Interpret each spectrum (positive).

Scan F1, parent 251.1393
strong (>30%): 120.081 [C8H10N+]
medium (5-30%): 195.031 103.053 177.023 121.084 208.061 201.050
Best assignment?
C13H19N2O3+; most likely C13H18N2O3 as [M+H]+. No structure assigned. Estimated probability 0.95. Retention 164 s.

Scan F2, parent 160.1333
strong (>30%): 86.096 [C5H12N+ loss of C3H6O2] 69.071
medium (5-30%): 93.020 87.100 149.013 84.015 89.039 99.021 146.997
Best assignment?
Composition C8H18NO2+; not identified further. Estimated probability 1.00. Retention 127 s.

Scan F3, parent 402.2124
strong (>30%): 202.107 [C9H16NO4+]
medium (5-30%): 145.049 [C6H9O4+] 123.116 [C9H15+] 402.213 [C19H32NO8+ precursor] 165.054 [C9H9O3+] 203.111 228.123 [C11H18NO4+]
weak (<5%): 81.070 [C6H9+] 162.079 102.092 164.981 146.053
What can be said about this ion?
C19H32NO8+; most likely C19H31NO8 as [M+H]+. No structure assigned. Estimated probability 0.98. Retention 139 s.
Ranked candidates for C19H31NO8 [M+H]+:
CC1(C)CC(OC(=O)CCC(=O)O)CC(C)(C)N1CCOC(=O)CCC(=O)O (in silico) 0.22
none of these 0.78

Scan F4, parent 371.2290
strong (>30%): 197.128 [C10H17N2O2+] 130.086 [C6H12NO2+] 371.230 [C17H31N4O5+ precursor] 147.113 [C6H15N2O2+] 86.097 [C5H12N+] 129.065 [C5H9N2O2+] 129.102 [C6H13N2O+] 84.081 [C5H10N+]
medium (5-30%): 198.132 84.045 [C4H6NO+] 169.134 [C9H17N2O+] 148.115 270.180 207.052 131.090
weak (<5%): 225.125 260.192 183.096 [C5H15N2O5+] 127.087 343.236 141.067 206.050
What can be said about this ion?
Composition C17H31N4O5+; not identified further. Estimated probability 1.00. Retention 44 s.
Ranked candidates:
Pyroglutamylisoleucyllysine, CCC(C)C(NC(=O)C1CCC(=O)N1)C(=O)NC(CCCCN)C(=O)O as [M+H]+ 0.21
PyroGlu-Leu-Lys, CC(C)CC(NC(=O)C1CCC(=O)N1)C(=O)NC(CCCCN)C(=O)O as [M+H]+ 0.07
glutamylisoleucyllysine, CCC(C)C(NC(=O)C(N)CCC(=O)O)C(=O)NC(CCCCN)C(=O)O as [M+H-H2O]+ 0.04
glutamylleucyllysine, CC(C)CC(NC(=O)C(N)CCC(=O)O)C(=O)NC(CCCCN)C(=O)O as [M+H-H2O]+ 0.04
none of these 0.64

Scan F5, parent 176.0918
strong (>30%): 84.044 [C4H6NO+ loss of C3H8O3]
medium (5-30%): 86.061 114.056 85.028 [C4H5O2+ loss of C3H9NO2] 130.086 [C6H12NO2+ loss of CH2O2] 112.022 85.048
weak (<5%): 102.055 [C4H8NO2+ loss of C3H6O2] 98.974 112.078 82.064 98.060 130.050 116.988 101.022 71.050 107.017
Best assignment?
C7H14NO4+; most likely C7H13NO4 as [M+H]+. No structure assigned. Estimated probability 0.98. Retention 22 s.
Ranked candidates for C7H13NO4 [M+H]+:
Poly(gamma-ethyl L-glutamate), CCOC(=O)CCC(N)C(=O)O 0.39
dimethyl 2-aminopentanedioate, COC(=O)CCC(N)C(=O)OC 0.04
none of these 0.57

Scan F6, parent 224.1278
strong (>30%): 160.112 [C11H14N+ loss of CH2O2 + H2O]
medium (5-30%): 105.070 [C8H9+] 178.121 118.065 [C8H8N+] 120.080 [C8H10N+] 103.054 [C8H7+] 131.072 [C9H9N+•] 167.023 91.056 107.049 [C7H7O+] 130.065 [C9H8N+ loss of C3H10O3] 93.021 131.001 132.081 [C9H10N+ loss of C3H8O3] 143.086 [C11H11+ loss of CH7NO3] 149.012 128.062 106.074 130.008
weak (<5%): 126.028 139.012 116.985 141.069 [C11H9+ loss of CH9NO3] 113.963
Which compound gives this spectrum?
Composition C12H18NO3+; not identified further. Estimated probability 1.00. Retention 50 s.

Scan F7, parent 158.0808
strong (>30%): 84.044 [C4H6NO+ loss of C3H6O2] 112.076 [C6H10NO+ loss of CH2O2] 93.022 [C5H3NO+•]
medium (5-30%): 158.081 [C7H12NO3+ precursor] 100.075 [C5H10NO+ loss of C2H2O2] 149.011 131.002 130.085 98.975 128.984 112.027 84.017 134.996 72.938 119.049 82.981
weak (<5%): 86.976 146.998 112.991
Identity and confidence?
C7H12NO3+; most likely C7H11NO3 as [M+H]+. No structure assigned. Estimated probability 0.90. Retention 35 s.

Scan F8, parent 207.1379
strong (>30%): 95.086 [C7H11+] 149.097 [C10H13O+ loss of C3H6O] 123.081 [C8H11O+ loss of C5H8O] 105.070 [C8H9+]
medium (5-30%): 119.085 [C9H11+ loss of C4H8O2] 91.054 [C7H7+] 131.085 [C10H11+ loss of C3H8O2] 93.069 [C7H9+] 133.102 [C10H13+ loss of C3H6O2] 107.086 [C8H11+] 159.081 121.102 [C9H13+ loss of C4H6O2] 121.065 [C8H9O+ loss of C5H10O] 105.045 135.079 117.069 [C9H9+ loss of C4H10O2] 67.054 [C5H7+] 123.117 [C9H15+ loss of C4H4O2] 95.049 [C6H7O+] 79.055 [C6H7+] 147.115 161.133 [C12H17+ loss of CH2O2] 189.127 [C13H17O+ loss of H2O] 165.128 [C11H17O+ loss of C2H2O] 207.140 [C13H19O2+ precursor] 174.104 109.064 [C7H9O+ loss of C6H10O] 150.102 133.068 81.070 [C6H9+] 147.081 [C10H11O+ loss of C3H8O] 120.088 151.076 [C9H11O2+ loss of C4H8] 96.088 156.095
weak (<5%): 171.119
Annotation?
Composition C13H19O2+; not identified further. Estimated probability 1.00. Retention 170 s.

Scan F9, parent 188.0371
strong (>30%): 188.037 [C7H10NO3S+ precursor] 170.027 [C7H8NO2S+ loss of H2O]
medium (5-30%): 157.020 [C6H7NO2S+•] 152.016 [C7H6NOS+ loss of 2 H2O] 112.021 [C5H6NS+ loss of C2H4O3] 85.011 [C4H5S+] 111.013 158.027 [C6H8NO2S+ loss of CH2O] 140.016 [C6H6NOS+ loss of CH4O2] 93.020 [C5H3NO+•] 171.030
weak (<5%): 139.005 149.013 119.002 90.948 84.017 118.066 134.978
Identity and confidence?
C7H10NO3S+; most likely C7H9NO3S as [M+H]+. No structure assigned. Estimated probability 0.98. Retention 33 s.
Ranked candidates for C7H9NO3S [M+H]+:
5-(2-hydroxyethyl)-4-methyl-1,3-thiazole-2-carboxylic acid, Cc1nc(C(=O)O)sc1CCO 0.18
Nc1sc(CCO)cc1C(=O)O (in silico) 0.03
none of these 0.79

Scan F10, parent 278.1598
strong (>30%): 186.111 [C9H16NO3+ loss of C3H8O3] 168.101 [C9H14NO2+]
medium (5-30%): 242.138 [C12H20NO4+ loss of 2 H2O] 150.092 [C9H12NO+] 114.092 [C6H12NO+] 131.058 260.148 [C12H22NO5+ loss of H2O] 164.983 224.127 84.078 120.080 [C8H10N+] 169.107 148.990 72.081 [C4H10N+] 149.013
weak (<5%): 203.000 132.957 139.072 158.974 158.996
Identity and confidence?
C12H24NO6+; most likely C12H23NO6 as [M+H]+. No structure assigned. Estimated probability 0.97. Retention 71 s.

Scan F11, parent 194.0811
strong (>30%): 91.054 [C7H7+] 135.043 [C8H7O2+ loss of C2H5NO]
medium (5-30%): 107.049 [C7H7O+ loss of C3H5NO2] 92.058 90.949 134.974 93.019 88.968 102.946
weak (<5%): 72.938 120.081 [C8H10N+ loss of C2H2O3] 167.023
Identity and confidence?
Composition C10H12NO3+; not identified further. Estimated probability 1.00. Retention 134 s.

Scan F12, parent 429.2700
strong (>30%): 203.102 [C8H15N2O4+]
medium (5-30%): 86.097 [C5H12N+] 199.181 [C11H23N2O+] 70.066 [C4H8N+] 204.105
weak (<5%): 163.038 203.059 200.183 227.174
What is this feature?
C20H37N4O6+; most likely C20H36N4O6 as [M+H]+. No structure assigned. Likely class: Polypeptides. Estimated probability 0.99. Retention 137 s.

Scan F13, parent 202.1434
strong (>30%): 156.138 [C9H18NO+ loss of CH2O2]
medium (5-30%): 138.126 70.065 [C4H8N+] 85.089 112.074 98.977 84.080 [C5H10N+] 149.012 87.070 148.988 130.978 69.071 120.027 86.096 [C5H12N+] 111.044 [C6H7O2+ loss of C4H13NO] 98.096 [C6H12N+] 85.065 [C5H9O+] 110.094 126.036 93.021 157.055 107.019 108.082 146.976 82.063 85.013
weak (<5%): 128.985 158.117 [C8H16NO2+ loss of C2H4O] 116.985 128.145 157.142 110.977 132.959 147.033 84.044 [C4H6NO+] 154.051
Annotation?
Composition C10H20NO3+; not identified further. Estimated probability 0.98. Retention 29 s.

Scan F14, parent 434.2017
strong (>30%): 165.055 [C9H9O3+] 317.102 [C17H17O6+]
medium (5-30%): 123.043 [C7H7O2+] 145.049 [C6H9O4+] 127.039 [C6H7O3+] 85.029 [C4H5O2+] 109.101 [C8H13+] 133.049 [C5H9O4+] 171.050 [C4H11O7+] 318.106 166.059 207.065 [C11H11O4+] 105.069 [C8H9+] 147.045 [C9H7O2+] 202.109 73.030 115.038 [C5H7O3+]
weak (<5%): 241.125 153.055 167.061 123.118 97.026 158.096 163.061 127.114 167.107 299.088 237.031 195.063 103.038 341.095 245.146 102.090 196.076 239.085 188.070
Best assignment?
C19H32NO10+; most likely C19H28O10 as [M+NH4]+. No structure assigned. Estimated probability 0.94. Retention 173 s.

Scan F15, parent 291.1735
strong (>30%): 132.084 [C6H14NS+] 84.081 [C5H10N+] 200.128 [C10H18NO3+ loss of C3H9NS]
medium (5-30%): 182.118 [C10H16NO2+] 256.156 164.984 131.057 145.078 119.051 145.052 87.030 274.164 182.080 215.138 147.047 [C6H11O2S+] 170.124 201.132 133.086 102.056 [C4H8NO2+] 128.107 [C7H14NO+] 139.036 126.094
Which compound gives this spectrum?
C13H27N2O3S+; most likely C13H26N2O3S as [M+H]+. No structure assigned. Estimated probability 0.93. Retention 150 s.

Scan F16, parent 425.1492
strong (>30%): 425.149 [C18H25N4O6S+ precursor] 204.044 238.107 [C12H16NO4+] 156.011 [C6H6NO2S+] 124.087 [C6H10N3+]
medium (5-30%): 302.069 [C12H16NO6S+] 108.044 [C6H6NO+] 129.054 [C6H9O3+] 186.034 122.061 [C7H8NO+] 92.049 [C6H6N+] 147.064 [C6H11O4+] 279.092 [C14H17NO3S+•] 85.029 [C4H5O2+] 239.111 121.051 [C5H5N4+] 149.013 93.058
weak (<5%): 254.102 [C12H16NO5+] 205.047 213.112 131.001 303.073 240.121 134.059 167.023 206.040 [C5H8N3O6+] 71.050 125.091 222.111 157.014 124.039 109.047 100.052 158.008 111.044
Annotation?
C18H25N4O6S+; most likely C18H24N4O6S as [M+H]+. No structure assigned. Estimated probability 0.93. Retention 154 s.
Ranked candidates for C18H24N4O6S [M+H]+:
Cc1cc(C)nc(NS(=O)(=O)c2ccc(NC3OC(C)C(O)C(O)C3O)cc2)n1 (in silico) 0.22
none of these 0.78

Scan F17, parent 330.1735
strong (>30%): 191.143 [C13H19O+] 241.125 [C13H21O2S+ loss of C3H7NO2] 167.106 [C10H15O2+] 121.101 [C9H13+] 173.132 [C13H17+] 209.153 [C13H21O2+]
medium (5-30%): 135.080 [C9H11O+] 125.095 [C8H13O+] 149.097 [C10H13O+] 107.085 [C8H11+] 147.117 [C11H15+] 123.117 [C9H15+] 192.147 133.101 [C10H13+] 95.085 [C7H11+] 197.100 [C11H17OS+] 165.126 [C11H17O+] 93.070 [C7H9+] 153.091 [C9H13O2+] 135.116 [C10H15+] 149.132 [C11H17+] 69.034 [C4H5O+] 163.148 [C12H19+] 131.085 [C10H11+] 158.109 145.101 [C11H13+] 163.110 242.129 119.085 [C9H11+] 105.070 [C8H9+] 123.081 [C8H11O+] 122.027 [C3H8NO2S+] 109.065 [C7H9O+] 223.114 [C13H19OS+] 121.064 [C8H9O+] 174.136
Which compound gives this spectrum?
Composition C16H28NO4S+; not identified further. Estimated probability 1.00. Retention 169 s.

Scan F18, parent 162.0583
strong (>30%): 129.024 128.016 [C5H6NOS+ loss of CH6O] 73.011 [C3H5S+ loss of C3H7NO2] 95.049 [C6H7O+ loss of H5NOS] 102.055 [C4H8NO2+ loss of C2H4S]
medium (5-30%): 160.042 116.052 [C5H10NS+ loss of CH2O2] 70.067 100.022 [C4H6NS+ loss of C2H6O2] 74.024 [C2H4NO2+ loss of C4H8S] 131.020 91.056 123.045 105.044 119.049 77.039 [C6H5+ loss of H7NO2S] 114.000 [C4H4NOS+ loss of C2H8O] 75.027 85.030 99.025 162.059 [C6H12NO2S+ precursor] 74.060 [C3H8NO+ loss of C3H4OS] 130.014 84.045 [C4H6NO+ loss of C2H6OS] 103.025 71.062 128.072 81.071 90.038 [C3H8NS+ loss of C3H4O2] 112.022 [C5H6NS+ loss of CH6O2] 101.019
Identity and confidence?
Composition C6H12NO2S+; not identified further. Estimated probability 0.99. Retention 21 s.
Ranked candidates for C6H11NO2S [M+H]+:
2-methyl-1,3-thiazinane-4-carboxylic acid, CC1NC(C(=O)O)CCS1 0.08
2-(ethenylamino)-4-sulfanylbutanoic acid, C=CNC(CCS)C(=O)O 0.03
2-amino-4-ethenylsulfanylbutanoic acid, C=CSCCC(N)C(=O)O 0.03
none of these 0.86

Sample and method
Source given for the study: food metagenome
MS platform: maXis
Material: food and beverage
Method: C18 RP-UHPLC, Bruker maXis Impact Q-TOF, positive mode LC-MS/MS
Extract: ethanol
Title: Global Foodomics dataset 3500
